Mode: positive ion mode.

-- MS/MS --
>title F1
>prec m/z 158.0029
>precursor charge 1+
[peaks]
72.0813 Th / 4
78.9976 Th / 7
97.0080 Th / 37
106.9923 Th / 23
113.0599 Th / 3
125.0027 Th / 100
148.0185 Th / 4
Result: Unknown. Elutes at 3.3 min.

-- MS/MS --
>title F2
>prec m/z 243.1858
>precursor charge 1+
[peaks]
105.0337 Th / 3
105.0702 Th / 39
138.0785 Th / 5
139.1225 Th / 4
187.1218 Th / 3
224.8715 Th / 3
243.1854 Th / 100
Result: Likely formula C16H22N2 ([M+H]+, ion C16H23N2+). Elutes at 3.4 min.
Annotated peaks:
- 243.1854: precursor
- 139.1225: C8H15N2+
- 105.0702: C8H9+

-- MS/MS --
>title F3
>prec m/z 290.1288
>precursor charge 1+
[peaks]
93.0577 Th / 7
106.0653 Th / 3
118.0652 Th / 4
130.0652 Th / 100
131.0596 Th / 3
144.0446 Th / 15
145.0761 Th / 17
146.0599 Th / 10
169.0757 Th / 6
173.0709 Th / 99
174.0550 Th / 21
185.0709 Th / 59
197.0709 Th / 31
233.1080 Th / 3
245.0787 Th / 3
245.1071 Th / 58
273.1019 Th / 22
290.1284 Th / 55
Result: Ion formula C18H16N3O+; adduct and structure open. Elutes at 3.6 min.
Chance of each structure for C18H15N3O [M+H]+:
- 2,2-bis(1H-indol-3-yl)acetamide, NC(=O)C(c1c[nH]c2ccccc12)c1c[nH]c2ccccc12 (0.13)
- O=C1CC2c3ccccc3NC2c2[nH]c3ccccc3c2N1 (0.07)
- O=C(NCc1c[nH]c2ccccc12)c1cc2ccccc2[nH]1 (in silico) (0.05)
- 3-(1H-indol-3-ylmethyl)-1,3-dihydro-1,4-benzodiazepin-2-one, O=C1Nc2ccccc2C=NC1Cc1c[nH]c2ccccc12 (0.04)
- other (0.71)
Annotated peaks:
- 290.1284: precursor
- 273.1019: C18H13N2O+
- 245.1071: C17H13N2+
- 197.0709: C12H9N2O+
- 185.0709: C11H9N2O+
- 173.0709: C10H9N2O+
- 169.0757: C11H9N2+
- 146.0599: C9H8NO+
- 145.0761: C9H9N2+
- 144.0446: C9H6NO+
- 130.0652: C9H8N+
- 118.0652: C8H8N+

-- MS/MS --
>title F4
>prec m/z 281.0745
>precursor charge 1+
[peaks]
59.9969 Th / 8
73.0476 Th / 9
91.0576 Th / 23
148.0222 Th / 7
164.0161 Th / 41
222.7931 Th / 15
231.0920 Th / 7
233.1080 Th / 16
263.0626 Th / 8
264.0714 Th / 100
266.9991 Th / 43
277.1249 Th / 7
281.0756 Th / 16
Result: Likely formula C16H12N2OS ([M+H]+, ion C16H13N2OS+). Elutes at 3.7 min.
Chance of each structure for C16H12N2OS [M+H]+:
- 3-(1H-indol-3-ylsulfinyl)-1H-indole, O=S(c1c[nH]c2ccccc12)c1c[nH]c2ccccc12 (0.34)
- 2-(1H-indol-2-ylsulfinyl)-1H-indole, O=S(c1cc2ccccc2[nH]1)c1cc2ccccc2[nH]1 (0.10)
- other (0.56)
Annotated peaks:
- 281.0756: precursor
- 264.0714: C16H12N2S+•
- 233.1080: C16H13N2+
- 231.0920: C16H11N2+
- 164.0161: C8H6NOS+
- 148.0222: C8H6NS+

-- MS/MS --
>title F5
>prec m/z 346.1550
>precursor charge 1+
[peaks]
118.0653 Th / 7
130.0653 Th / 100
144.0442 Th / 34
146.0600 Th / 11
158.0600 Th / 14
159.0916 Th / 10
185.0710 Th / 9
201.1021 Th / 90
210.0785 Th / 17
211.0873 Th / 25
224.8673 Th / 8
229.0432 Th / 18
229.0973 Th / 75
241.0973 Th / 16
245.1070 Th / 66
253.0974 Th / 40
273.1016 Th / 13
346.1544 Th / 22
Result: Likely formula C21H19N3O2 ([M+H]+, ion C21H20N3O2+). Elutes at 3.9 min.
Annotated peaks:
- 346.1544: precursor
- 273.1016: C18H13N2O+
- 253.0974: C15H13N2O2+
- 245.1070: C17H13N2+
- 241.0973: C14H13N2O2+
- 229.0973: C13H13N2O2+
- 211.0873: C13H11N2O+
- 210.0785: C13H10N2O+•
- 201.1021: C12H13N2O+
- 185.0710: C11H9N2O+
- 159.0916: C10H11N2+
- 158.0600: C10H8NO+
- 146.0600: C9H8NO+
- 144.0442: C9H6NO+
- 130.0653: C9H8N+
- 118.0653: C8H8N+

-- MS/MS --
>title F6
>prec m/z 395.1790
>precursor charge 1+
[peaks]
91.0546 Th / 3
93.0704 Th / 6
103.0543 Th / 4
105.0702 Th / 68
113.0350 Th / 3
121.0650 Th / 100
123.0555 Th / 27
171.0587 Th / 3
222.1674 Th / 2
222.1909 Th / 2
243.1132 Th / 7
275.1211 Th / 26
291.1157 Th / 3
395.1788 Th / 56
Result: Ion formula C23H27N2O2S+; adduct and structure open. Elutes at 3.9 min.
Annotated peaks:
- 395.1788: precursor
- 275.1211: C15H19N2OS+
- 243.1132: C14H15N2O2+
- 123.0555: C6H7N2O+
- 121.0650: C8H9O+
- 105.0702: C8H9+
- 93.0704: C7H9+

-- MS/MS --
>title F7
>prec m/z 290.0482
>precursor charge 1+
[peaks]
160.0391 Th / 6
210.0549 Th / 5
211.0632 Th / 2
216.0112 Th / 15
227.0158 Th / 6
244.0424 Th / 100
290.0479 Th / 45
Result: Likely formula C14H11NO4S ([M+H]+, ion C14H12NO4S+). Elutes at 4.1 min.
Annotated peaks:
- 290.0479: precursor
- 244.0424: C13H10NO2S+
- 227.0158: C13H7O2S+
- 216.0112: C11H6NO2S+
- 210.0549: C13H8NO2+
- 160.0391: C9H6NO2+

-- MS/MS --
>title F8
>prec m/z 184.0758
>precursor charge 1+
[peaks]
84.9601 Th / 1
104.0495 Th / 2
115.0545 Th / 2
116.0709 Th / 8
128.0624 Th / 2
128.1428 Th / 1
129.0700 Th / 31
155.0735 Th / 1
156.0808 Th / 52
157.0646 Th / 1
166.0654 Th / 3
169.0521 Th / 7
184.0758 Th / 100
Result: Ion formula C12H10NO+; adduct and structure open. Elutes at 4.2 min.
Annotated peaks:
- 184.0758: precursor
- 169.0521: C11H7NO+•
- 166.0654: C12H8N+
- 156.0808: C11H10N+
- 129.0700: C10H9+
- 115.0545: C9H7+

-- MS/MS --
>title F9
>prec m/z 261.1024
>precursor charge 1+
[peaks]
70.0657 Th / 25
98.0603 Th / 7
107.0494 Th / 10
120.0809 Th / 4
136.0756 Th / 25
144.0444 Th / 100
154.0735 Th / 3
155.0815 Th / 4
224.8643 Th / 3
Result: Likely formula C17H12N2O ([M+H]+, ion C17H13N2O+). Elutes at 4.2 min.
Annotated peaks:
- 144.0444: C9H6NO+
- 107.0494: C7H7O+

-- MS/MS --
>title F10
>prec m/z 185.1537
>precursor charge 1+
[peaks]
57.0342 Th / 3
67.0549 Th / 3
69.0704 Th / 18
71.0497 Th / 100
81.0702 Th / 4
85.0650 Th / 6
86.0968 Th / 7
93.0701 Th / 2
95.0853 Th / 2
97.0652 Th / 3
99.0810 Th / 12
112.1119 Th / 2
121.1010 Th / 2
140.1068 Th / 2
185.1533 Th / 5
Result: Ion formula C11H21O2+; adduct and structure open. Elutes at 4.4 min.
Annotated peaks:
- 185.1533: precursor
- 99.0810: C6H11O+
- 85.0650: C5H9O+
- 81.0702: C6H9+
- 71.0497: C4H7O+
- 69.0704: C5H9+

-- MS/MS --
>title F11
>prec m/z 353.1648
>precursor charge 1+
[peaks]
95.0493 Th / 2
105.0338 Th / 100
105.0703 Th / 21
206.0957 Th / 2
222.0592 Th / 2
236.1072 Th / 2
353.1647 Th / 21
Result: Ion formula C24H21N2O+; adduct and structure open. Elutes at 4.6 min.
Annotated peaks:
- 353.1647: precursor
- 105.0703: C8H9+
- 105.0338: C7H5O+

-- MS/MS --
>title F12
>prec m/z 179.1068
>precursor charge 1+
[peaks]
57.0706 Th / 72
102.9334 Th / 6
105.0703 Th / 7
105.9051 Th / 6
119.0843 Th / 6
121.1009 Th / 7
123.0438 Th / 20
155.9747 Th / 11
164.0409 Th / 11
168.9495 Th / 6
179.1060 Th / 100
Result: Likely formula C11H14O2 ([M+H]+, ion C11H15O2+). Elutes at 4.7 min.
Chance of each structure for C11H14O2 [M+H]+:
- 4-tert-Butylbenzoic acid, CC(C)(C)c1ccc(C(=O)O)cc1 (0.31)
- 5-tert-butyl-2-hydroxybenzaldehyde, CC(C)(C)c1ccc(O)c(C=O)c1 (0.04)
- other (0.65)
Annotated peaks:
- 179.1060: precursor
- 123.0438: C7H7O2+
- 121.1009: C9H13+
- 105.0703: C8H9+
- 57.0706: C4H9+

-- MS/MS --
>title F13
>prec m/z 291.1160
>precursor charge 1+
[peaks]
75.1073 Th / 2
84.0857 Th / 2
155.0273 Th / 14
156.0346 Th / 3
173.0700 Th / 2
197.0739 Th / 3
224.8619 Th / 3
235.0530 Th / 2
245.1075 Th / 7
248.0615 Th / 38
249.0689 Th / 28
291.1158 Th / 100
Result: Ion formula C15H19N2O2S+; adduct and structure open. Elutes at 4.7 min.
Annotated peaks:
- 291.1158: precursor
- 249.0689: C12H13N2O2S+
- 248.0615: C12H12N2O2S+•
- 235.0530: C11H11N2O2S+
- 197.0739: C9H13N2OS+
- 155.0273: C6H7N2OS+

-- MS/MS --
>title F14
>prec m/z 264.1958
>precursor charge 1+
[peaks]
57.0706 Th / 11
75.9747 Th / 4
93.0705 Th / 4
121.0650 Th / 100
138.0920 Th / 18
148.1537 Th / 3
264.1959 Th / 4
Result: [M+H]+ of C16H25NO2: N-[2-(4-hydroxyphenyl)ethyl]octanamide, CCCCCCCC(=O)NCCc1ccc(O)cc1. Elutes at 4.8 min.
Chance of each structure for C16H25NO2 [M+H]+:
- N-[2-(4-hydroxyphenyl)ethyl]octanamide, CCCCCCCC(=O)NCCc1ccc(O)cc1 (0.92)
- other (0.08)
Annotated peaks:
- 264.1959: precursor
- 138.0920: C8H12NO+
- 121.0650: C8H9O+
- 57.0706: C4H9+ from *CCCC

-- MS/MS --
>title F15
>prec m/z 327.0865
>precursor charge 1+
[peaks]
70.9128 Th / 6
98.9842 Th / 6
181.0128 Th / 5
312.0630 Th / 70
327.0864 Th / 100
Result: Likely formula C18H14O6 ([M+H]+, ion C18H15O6+). Elutes at 4.9 min.
Chance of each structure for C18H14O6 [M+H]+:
- COc1ccc(-c2cc(=O)c3c(OC)c4c(cc3o2)OCO4)cc1 (in silico) (0.15)
- Irisolone methyl ether, COc1ccc(-c2coc3cc4c(c(OC)c3c2=O)OCO4)cc1 (0.04)
- Tlatlancuayin, COc1ccccc1-c1coc2cc3c(c(OC)c2c1=O)OCO3 (0.04)
- other (0.77)
Annotated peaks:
- 327.0864: precursor
- 312.0630: C17H12O6+•
- 181.0128: C8H5O5+

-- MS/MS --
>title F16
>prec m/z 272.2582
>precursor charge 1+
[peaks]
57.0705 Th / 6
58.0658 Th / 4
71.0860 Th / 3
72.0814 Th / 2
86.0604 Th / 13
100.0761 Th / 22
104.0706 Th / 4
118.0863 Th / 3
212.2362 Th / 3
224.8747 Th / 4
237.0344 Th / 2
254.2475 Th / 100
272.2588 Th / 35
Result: Likely formula C16H33NO2 ([M+H]+, ion C16H34NO2+). Elutes at 4.9 min.
Chance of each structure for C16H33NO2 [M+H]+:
- CCCCCCCCCCCCN1CCOC(O)C1 (in silico) (0.11)
- other (0.89)
Annotated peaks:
- 272.2588: precursor
- 254.2475: C16H32NO+
- 100.0761: C5H10NO+
- 86.0604: C4H8NO+
- 57.0705: C4H9+

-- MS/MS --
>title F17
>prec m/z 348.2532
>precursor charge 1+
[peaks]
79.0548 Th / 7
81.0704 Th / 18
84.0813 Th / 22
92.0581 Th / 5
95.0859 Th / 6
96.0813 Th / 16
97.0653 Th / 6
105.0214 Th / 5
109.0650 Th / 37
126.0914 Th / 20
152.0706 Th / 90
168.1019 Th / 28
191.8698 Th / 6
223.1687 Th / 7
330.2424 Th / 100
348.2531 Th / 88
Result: Ion formula C21H34NO3+; adduct and structure open. Elutes at 5.1 min.
Annotated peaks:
- 348.2531: precursor
- 330.2424: C21H32NO2+
- 223.1687: C14H23O2+
- 168.1019: C9H14NO2+
- 152.0706: C8H10NO2+
- 126.0914: C7H12NO+
- 109.0650: C7H9O+
- 97.0653: C6H9O+
- 96.0813: C6H10N+
- 95.0859: C7H11+
- 84.0813: C5H10N+
- 81.0704: C6H9+
- 79.0548: C6H7+

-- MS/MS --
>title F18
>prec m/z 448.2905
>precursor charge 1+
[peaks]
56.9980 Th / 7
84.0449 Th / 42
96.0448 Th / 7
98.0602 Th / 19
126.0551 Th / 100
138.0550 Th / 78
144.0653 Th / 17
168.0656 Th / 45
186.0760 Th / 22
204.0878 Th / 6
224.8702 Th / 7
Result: Likely formula C22H41NO8 ([M+H]+, ion C22H42NO8+). Elutes at 5.1 min.
Chance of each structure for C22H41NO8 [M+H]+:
- CC(=O)N(C(=O)CCCCCCCCCCCCCO)C1C(O)OC(CO)C(O)C1O (in silico) (0.09)
- CCCCCCCCCCCC(O)CC(=O)C1(O)OC(CO)C(O)C(O)C1NC(C)=O (0.05)
- CCCCCCCCCCCC(O)CC(=O)OC1OC(CO)C(O)C(O)C1NC(C)=O (0.05)
- other (0.81)
Annotated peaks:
- 204.0878: C8H14NO5+
- 186.0760: C8H12NO4+
- 168.0656: C8H10NO3+
- 144.0653: C6H10NO3+
- 138.0550: C7H8NO2+
- 126.0551: C6H8NO2+
- 98.0602: C5H8NO+
- 96.0448: C5H6NO+
- 84.0449: C4H6NO+
- 56.9980: C2HO2+

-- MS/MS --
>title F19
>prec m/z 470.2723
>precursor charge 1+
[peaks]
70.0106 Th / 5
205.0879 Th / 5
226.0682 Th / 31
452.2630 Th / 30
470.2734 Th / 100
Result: Likely formula C22H41NO8 ([M+Na]+, ion C22H41NNaO8+). Another ion of the same compound would help confirm this. Elutes at 5.1 min.
Annotated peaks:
- 470.2734: precursor
- 452.2630: C22H39NNaO7+
- 226.0682: C8H13NNaO5+
- 205.0879: C15H11N+•

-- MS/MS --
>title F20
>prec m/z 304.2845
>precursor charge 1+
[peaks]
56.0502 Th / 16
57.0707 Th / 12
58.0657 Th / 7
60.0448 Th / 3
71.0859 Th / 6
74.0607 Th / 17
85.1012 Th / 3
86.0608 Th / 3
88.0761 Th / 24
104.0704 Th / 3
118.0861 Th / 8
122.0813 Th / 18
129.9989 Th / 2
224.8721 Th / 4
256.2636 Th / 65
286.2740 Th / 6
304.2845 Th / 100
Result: Ion formula C17H38NO3+; adduct and structure open. Elutes at 5.2 min.
Annotated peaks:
- 304.2845: precursor
- 286.2740: C17H36NO2+
- 256.2636: C16H34NO+
- 122.0813: C4H12NO3+
- 118.0861: C5H12NO2+
- 104.0704: C4H10NO2+
- 88.0761: C4H10NO+
- 86.0608: C4H8NO+
- 85.1012: C6H13+
- 74.0607: C3H8NO+
- 71.0859: C5H11+
- 60.0448: C2H6NO+
- 58.0657: C3H8N+
- 57.0707: C4H9+
- 56.0502: C3H6N+

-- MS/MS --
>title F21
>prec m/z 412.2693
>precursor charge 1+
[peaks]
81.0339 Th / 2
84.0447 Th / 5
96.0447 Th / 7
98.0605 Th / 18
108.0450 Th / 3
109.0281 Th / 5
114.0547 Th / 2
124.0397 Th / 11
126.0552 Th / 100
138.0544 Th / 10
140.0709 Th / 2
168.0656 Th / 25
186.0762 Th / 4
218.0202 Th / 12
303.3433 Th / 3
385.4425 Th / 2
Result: Ion formula C22H38NO6+; adduct and structure open. Elutes at 5.2 min.
Annotated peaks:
- 186.0762: C8H12NO4+
- 168.0656: C8H10NO3+
- 138.0544: C7H8NO2+
- 126.0552: C6H8NO2+
- 124.0397: C6H6NO2+
- 109.0281: C6H5O2+
- 98.0605: C5H8NO+
- 96.0447: C5H6NO+
- 84.0447: C4H6NO+

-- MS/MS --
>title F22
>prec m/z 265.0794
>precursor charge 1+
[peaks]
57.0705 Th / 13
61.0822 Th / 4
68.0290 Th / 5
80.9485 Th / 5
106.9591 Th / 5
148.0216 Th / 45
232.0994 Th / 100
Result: Likely formula C16H12N2S ([M+H]+, ion C16H13N2S+). Elutes at 5.3 min.
Chance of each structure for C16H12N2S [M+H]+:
- 2-(1H-indol-2-ylsulfanyl)-1H-indole, c1ccc2[nH]c(Sc3cc4ccccc4[nH]3)cc2c1 (0.18)
- 3-(1H-indol-3-ylsulfanyl)-1H-indole, c1ccc2c(Sc3c[nH]c4ccccc34)c[nH]c2c1 (0.07)
- 5-(1H-indol-5-ylsulfanyl)-1H-indole, c1cc2cc(Sc3ccc4[nH]ccc4c3)ccc2[nH]1 (0.04)
- c1ccc2c(c1)NC1c3[nH]c4ccccc4c3SC21 (0.04)
- 4-(1H-indol-4-ylsulfanyl)-1H-indole, c1cc(Sc2cccc3[nH]ccc23)c2cc[nH]c2c1 (0.03)
- other (0.64)
Annotated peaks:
- 232.0994: C16H12N2+•
- 148.0216: C8H6NS+

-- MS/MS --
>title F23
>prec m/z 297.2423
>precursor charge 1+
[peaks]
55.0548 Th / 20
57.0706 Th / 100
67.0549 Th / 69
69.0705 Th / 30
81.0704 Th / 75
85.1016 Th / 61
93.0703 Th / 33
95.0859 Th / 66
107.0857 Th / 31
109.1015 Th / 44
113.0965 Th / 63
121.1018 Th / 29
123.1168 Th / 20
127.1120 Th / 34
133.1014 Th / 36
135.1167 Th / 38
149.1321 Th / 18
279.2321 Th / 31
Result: Ion formula C18H33O3+; adduct and structure open. Elutes at 5.4 min.
Annotated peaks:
- 279.2321: C18H31O2+
- 149.1321: C11H17+
- 135.1167: C10H15+
- 133.1014: C10H13+
- 127.1120: C8H15O+
- 123.1168: C9H15+
- 121.1018: C9H13+
- 113.0965: C7H13O+
- 109.1015: C8H13+
- 107.0857: C8H11+
- 95.0859: C7H11+
- 93.0703: C7H9+
- 85.1016: C6H13+
- 81.0704: C6H9+
- 69.0705: C5H9+
- 67.0549: C5H7+
- 57.0706: C4H9+
- 55.0548: C4H7+

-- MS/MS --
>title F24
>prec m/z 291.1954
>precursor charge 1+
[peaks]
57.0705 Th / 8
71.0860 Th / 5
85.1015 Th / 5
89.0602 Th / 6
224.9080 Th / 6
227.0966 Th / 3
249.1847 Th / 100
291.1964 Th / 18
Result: Ion formula C18H27O3+; adduct and structure open. Elutes at 5.6 min.
Annotated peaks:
- 291.1964: precursor
- 249.1847: C16H25O2+
- 85.1015: C6H13+
- 71.0860: C5H11+
- 57.0705: C4H9+

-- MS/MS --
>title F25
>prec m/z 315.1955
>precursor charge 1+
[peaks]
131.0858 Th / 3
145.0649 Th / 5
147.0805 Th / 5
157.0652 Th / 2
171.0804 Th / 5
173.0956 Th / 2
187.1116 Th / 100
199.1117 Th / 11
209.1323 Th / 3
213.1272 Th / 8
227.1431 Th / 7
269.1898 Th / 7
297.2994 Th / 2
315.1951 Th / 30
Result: Putatively 1,4a-dimethyl-9-oxo-7-propan-2-yl-3,4,10,10a-tetrahydro-2H-phenanthrene-1-carboxylic acid (C20H26O3, [M+H]+): CC(C)c1ccc2c(c1)C(=O)CC1C(C)(C(=O)O)CCCC21C. Elutes at 5.6 min.
Annotated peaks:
- 315.1951: precursor
- 269.1898: C19H25O+
- 227.1431: C16H19O+
- 213.1272: C15H17O+
- 209.1323: C16H17+
- 199.1117: C14H15O+
- 187.1116: C13H15O+
- 173.0956: C12H13O+
- 171.0804: C12H11O+
- 147.0805: C10H11O+
- 145.0649: C10H9O+
- 131.0858: C10H11+

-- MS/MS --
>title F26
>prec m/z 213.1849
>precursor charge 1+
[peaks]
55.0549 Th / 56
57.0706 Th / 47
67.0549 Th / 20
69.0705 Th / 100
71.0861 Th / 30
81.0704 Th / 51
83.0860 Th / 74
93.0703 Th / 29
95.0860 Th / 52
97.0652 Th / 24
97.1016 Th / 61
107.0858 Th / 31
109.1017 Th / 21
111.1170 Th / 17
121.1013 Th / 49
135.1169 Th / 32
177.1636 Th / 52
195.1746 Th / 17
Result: Ion formula C13H25O2+; adduct and structure open. Elutes at 5.8 min.
Chance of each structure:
- 13-Hydroxytridecanoic acid, O=C(O)CCCCCCCCCCCCO as [M+H-H2O]+ (0.04)
- delta-Tridecalactone, CCCCCCCCC1CCCC(=O)O1 as [M+H]+ (0.04)
- 8-hydroxytridecanoic acid, CCCCCC(O)CCCCCCC(=O)O as [M+H-H2O]+ (0.03)
- other (0.89)
Annotated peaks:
- 195.1746: C13H23O+
- 177.1636: C13H21+
- 135.1169: C10H15+
- 111.1170: C8H15+
- 109.1017: C8H13+
- 107.0858: C8H11+
- 97.1016: C7H13+
- 97.0652: C6H9O+
- 95.0860: C7H11+
- 93.0703: C7H9+
- 83.0860: C6H11+
- 81.0704: C6H9+
- 71.0861: C5H11+
- 69.0705: C5H9+
- 67.0549: C5H7+
- 57.0706: C4H9+
- 55.0549: C4H7+

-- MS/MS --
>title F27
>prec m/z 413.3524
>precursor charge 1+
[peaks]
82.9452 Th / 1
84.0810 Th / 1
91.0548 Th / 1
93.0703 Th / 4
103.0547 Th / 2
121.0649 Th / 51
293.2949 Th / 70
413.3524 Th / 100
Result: Likely formula C27H44N2O ([M+H]+, ion C27H45N2O+). Elutes at 5.8 min.
Annotated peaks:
- 413.3524: precursor
- 293.2949: C19H37N2+
- 121.0649: C8H9O+
- 93.0703: C7H9+

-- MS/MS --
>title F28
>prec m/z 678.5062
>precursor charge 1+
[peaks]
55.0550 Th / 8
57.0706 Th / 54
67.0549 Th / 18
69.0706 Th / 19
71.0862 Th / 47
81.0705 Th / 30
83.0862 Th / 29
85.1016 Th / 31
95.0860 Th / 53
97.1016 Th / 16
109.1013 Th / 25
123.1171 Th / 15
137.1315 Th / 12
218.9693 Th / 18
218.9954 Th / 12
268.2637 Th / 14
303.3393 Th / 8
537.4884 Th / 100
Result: Fragments are those of a phosphatidylethanolamine. Mass fits PE 31:0, C36H72NO8P, as [M+H]+. Only the total of carbons and double bonds is known. Elutes at 6.1 min.
Annotated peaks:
- 537.4884: C34H65O4+
- 268.2637: C17H34NO+
- 123.1171: C9H15+
- 109.1013: C8H13+
- 97.1016: C7H13+
- 95.0860: C7H11+
- 85.1016: C6H13+
- 83.0862: C6H11+
- 81.0705: C6H9+
- 71.0862: C5H11+
- 69.0706: C5H9+
- 67.0549: C5H7+
- 57.0706: C4H9+
- 55.0550: C4H7+

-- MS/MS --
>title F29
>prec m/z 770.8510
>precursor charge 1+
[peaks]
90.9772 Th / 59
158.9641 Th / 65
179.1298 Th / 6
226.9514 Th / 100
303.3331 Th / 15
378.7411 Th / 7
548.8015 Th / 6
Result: Unknown. Elutes at 6.3 min.

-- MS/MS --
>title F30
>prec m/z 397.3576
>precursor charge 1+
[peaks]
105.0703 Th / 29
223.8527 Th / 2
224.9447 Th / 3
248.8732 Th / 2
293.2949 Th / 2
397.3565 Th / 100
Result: Ion formula C27H45N2+; adduct and structure open. Elutes at 6.5 min.
Annotated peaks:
- 397.3565: precursor
- 293.2949: C19H37N2+
- 105.0703: C8H9+

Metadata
Species: Escherichia coli
MS platform: Q Exactive HF
Preparation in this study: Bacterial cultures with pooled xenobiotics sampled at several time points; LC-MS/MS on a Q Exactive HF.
This injection: method: Q Exactive HF; time: time point 7; treatment: control (no xenobiotics)
Dataset: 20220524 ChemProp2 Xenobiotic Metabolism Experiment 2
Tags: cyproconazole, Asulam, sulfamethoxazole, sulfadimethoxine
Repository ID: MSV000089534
